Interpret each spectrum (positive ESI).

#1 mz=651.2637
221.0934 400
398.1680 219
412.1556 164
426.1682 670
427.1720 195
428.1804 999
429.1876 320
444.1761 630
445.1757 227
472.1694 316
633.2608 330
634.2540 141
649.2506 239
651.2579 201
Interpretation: No confident match or formula. Retention 4.9 min.

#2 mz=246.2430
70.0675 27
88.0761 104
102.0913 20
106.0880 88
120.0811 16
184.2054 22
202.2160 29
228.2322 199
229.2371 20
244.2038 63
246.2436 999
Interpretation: The ion is C14H32NO2+. Retention 5.0 min.
Annotated peaks: 246.2436 = precursor; 228.2322 = C14H30NO+ (H2O lost); 202.2160 = C12H28NO+ (C2H4O lost); 184.2054 = C12H26N+ (C2H6O2 lost)

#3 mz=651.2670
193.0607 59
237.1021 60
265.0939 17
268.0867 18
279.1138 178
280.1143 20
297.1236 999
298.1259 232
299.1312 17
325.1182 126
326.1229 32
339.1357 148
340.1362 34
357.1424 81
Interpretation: Not annotated. Retention 5.4 min.

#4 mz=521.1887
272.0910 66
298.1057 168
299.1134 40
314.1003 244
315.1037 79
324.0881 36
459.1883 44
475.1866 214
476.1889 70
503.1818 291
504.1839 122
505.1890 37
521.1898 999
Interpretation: Not annotated. Retention 5.8 min.

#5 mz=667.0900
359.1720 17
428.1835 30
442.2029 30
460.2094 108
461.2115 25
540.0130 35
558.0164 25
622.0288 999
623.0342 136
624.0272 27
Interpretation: No confident match or formula. Retention 6.0 min.

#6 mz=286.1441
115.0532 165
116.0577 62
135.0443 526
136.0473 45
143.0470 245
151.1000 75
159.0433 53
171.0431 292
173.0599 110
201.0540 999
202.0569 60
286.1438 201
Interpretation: Tentative composition C17H20NO3+. Another ion of the same compound would help confirm this. Retention 6.0 min.
Annotated peaks: 286.1438 = precursor; 201.0540 = C12H9O3+ (C5H11N lost); 173.0599 = C11H9O2+ (C6H11NO lost); 171.0431 = C11H7O2+ (C6H13NO lost); 159.0433 = C10H7O2+ (C7H13NO lost); 135.0443 = C8H7O2+ (C9H13NO lost); 115.0532 = C9H7+ (C8H13NO3 lost)

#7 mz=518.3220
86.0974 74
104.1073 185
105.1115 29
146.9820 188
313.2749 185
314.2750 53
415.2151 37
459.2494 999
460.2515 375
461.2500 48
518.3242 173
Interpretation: [M+Na]+ of LPC 16:0, C24H50NO7P. Retention 7.0 min.
Annotated peaks: 518.3242 = precursor; 459.2494 = C21H41NaO7P+ (C3H9N lost); 313.2749 = C19H37O3+; 146.9820 = C2H5NaO4P+; 104.1073 = C5H14NO+; 86.0974 = C5H12N+

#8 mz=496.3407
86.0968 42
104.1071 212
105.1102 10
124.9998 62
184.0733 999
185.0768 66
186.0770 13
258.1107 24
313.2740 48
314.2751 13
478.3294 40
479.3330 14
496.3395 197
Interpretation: Fragments are those of a lysophosphatidylcholine. Mass fits LPC 16:0, C24H50NO7P, as [M+H]+. The spectrum gives chain length, not branching or attachment site. Retention 7.0 min.
Annotated peaks: 496.3395 = precursor; 478.3294 = C24H49NO6P+ (H2O lost); 313.2740 = C19H37O3+ (C5H14NO4P lost); 184.0733 = C5H15NO4P+; 124.9998 = C2H6O4P+; 104.1071 = C5H14NO+; 86.0968 = C5H12N+

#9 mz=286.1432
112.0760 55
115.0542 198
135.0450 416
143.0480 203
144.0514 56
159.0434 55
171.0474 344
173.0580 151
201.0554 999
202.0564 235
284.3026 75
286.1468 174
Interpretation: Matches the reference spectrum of Piperine. Formula C17H19NO3, ion [M+H]+, structure O=C(C=CC=Cc1ccc2c(c1)OCO2)N1CCCCC1. Retention 9.2 min.
Annotated peaks: 286.1468 = precursor; 201.0554 = C12H9O3+ (*C(=O)C=CC=Cc1ccc2c(c1)OCO2); 159.0434 = C10H7O2+ (C7H13NO lost); 115.0542 = C9H7+ (C8H13NO3 lost); 112.0760 = C6H10NO+ (*C(=O)N1CCCCC1)

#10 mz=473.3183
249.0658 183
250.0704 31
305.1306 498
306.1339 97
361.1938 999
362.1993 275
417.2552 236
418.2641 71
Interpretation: Ion C29H46O3P+, likely [M+H]+ of C29H45O3P; structure open. Retention 9.8 min.
Possible structures for C29H45O3P [M+H]+ (probability): CC(C)(C)c1ccc(OP(C)(=O)Oc2ccc(C(C)(C)C)cc2C(C)(C)C)c(C(C)(C)C)c1: 25%; bis(2,4-ditert-butylphenyl) methyl phosphite, COP(Oc1ccc(C(C)(C)C)cc1C(C)(C)C)Oc1ccc(C(C)(C)C)cc1C(C)(C)C: 14%; Cc1cc(C(C)(C)C)c(OP(O)Oc2ccc(C(C)(C)C)cc2C(C)(C)C)c(C(C)(C)C)c1: 11%; something else: 50%
Annotated peaks: 417.2552 = C25H38O3P+ (C4H8 lost); 361.1938 = C21H30O3P+ (C8H16 lost); 305.1306 = C17H22O3P+ (C12H24 lost)

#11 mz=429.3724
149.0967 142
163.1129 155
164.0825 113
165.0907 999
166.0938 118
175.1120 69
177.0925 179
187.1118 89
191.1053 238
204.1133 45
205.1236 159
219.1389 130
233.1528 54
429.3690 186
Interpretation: The ion is C29H49O2+. Class: Prenol lipids. Retention 13.2 min.
Possible structures for C29H48O2 [M+H]+ (probability): Cc1c(C)c2c(c(C)c1O)CCC(C)(C=CCC(C)CCCC(C)CCCC(C)C)O2: 26%; something else: 74%
Annotated peaks: 429.3690 = precursor; 233.1528 = C15H21O2+ (C14H28 lost); 187.1118 = C13H15O+; 175.1120 = C12H15O+; 165.0907 = C10H13O2+; 164.0825 = C10H12O2+•; 149.0967 = C10H13O+

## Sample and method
Source given for the study: food metagenome
Instrument: maXis
Preparation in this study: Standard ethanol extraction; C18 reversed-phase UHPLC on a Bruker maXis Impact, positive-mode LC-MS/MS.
Study design: Untargeted metabolomics of diverse complex food samples, including condiments, sauces, spices and sweeteners, extracted with ethanol. The study is a survey of food chemistry with no designed group comparison.
This injection: method: C18 RP-UHPLC, positive mode, maXis Impact; material: zero calorie sweetener; extract: ethanol
Title: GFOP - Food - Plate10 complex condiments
Keywords: Global FoodOmics, GFOP, food, complex, condiment, metabolome
Repository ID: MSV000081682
